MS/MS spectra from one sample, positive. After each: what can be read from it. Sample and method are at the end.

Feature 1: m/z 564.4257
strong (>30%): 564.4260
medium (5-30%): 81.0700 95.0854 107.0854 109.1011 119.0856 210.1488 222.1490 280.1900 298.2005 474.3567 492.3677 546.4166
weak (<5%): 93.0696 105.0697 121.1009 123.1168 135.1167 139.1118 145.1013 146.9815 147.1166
Ion formula C33H58NO6+; adduct and structure open. (p = 0.98). Observed at 581 s.
Peaks: m/z 81.0700 C6H9+; m/z 93.0696 C7H9+; m/z 95.0854 C7H11+; m/z 105.0697 C8H9+; m/z 107.0854 C8H11+; m/z 109.1011 C8H13+; m/z 119.0856 C9H11+; m/z 123.1168 C9H15+; m/z 135.1167 C10H15+; m/z 139.1118 C9H15O+; m/z 210.1488 C12H20NO2+; m/z 222.1490 C13H20NO2+; m/z 280.1900 C16H26NO3+; m/z 298.2005 C16H28NO4+; m/z 474.3567 C29H48NO4+; m/z 492.3677 C29H50NO5+; m/z 546.4166 C33H56NO5+; m/z 564.4260 precursor

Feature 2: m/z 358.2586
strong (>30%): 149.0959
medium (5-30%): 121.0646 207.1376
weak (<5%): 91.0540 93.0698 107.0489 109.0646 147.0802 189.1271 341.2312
Precursor ion composition C19H36NO5+; no structure assigned. Observed at 585 s.
Peaks: m/z 121.0646 C8H9O+; m/z 149.0959 C10H13O+

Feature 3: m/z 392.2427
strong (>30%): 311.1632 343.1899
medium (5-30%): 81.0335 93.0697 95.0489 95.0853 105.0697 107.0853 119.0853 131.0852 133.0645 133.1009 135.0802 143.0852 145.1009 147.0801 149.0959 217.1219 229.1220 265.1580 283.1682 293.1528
Ion formula C22H34NO5+; adduct and structure open. (p = 1.00). Observed at 593 s.
Peaks: m/z 81.0335 C5H5O+; m/z 93.0697 C7H9+; m/z 95.0489 C6H7O+; m/z 95.0853 C7H11+; m/z 105.0697 C8H9+; m/z 107.0853 C8H11+; m/z 119.0853 C9H11+; m/z 131.0852 C10H11+; m/z 133.0645 C9H9O+; m/z 135.0802 C9H11O+; m/z 143.0852 C11H11+; m/z 147.0801 C10H11O+; m/z 149.0959 C10H13O+; m/z 217.1219 C14H17O2+; m/z 229.1220 C15H17O2+; m/z 265.1580 C19H21O+; m/z 283.1682 C19H23O2+; m/z 293.1528 C20H21O2+; m/z 311.1632 C20H23O3+; m/z 343.1899 C21H27O4+
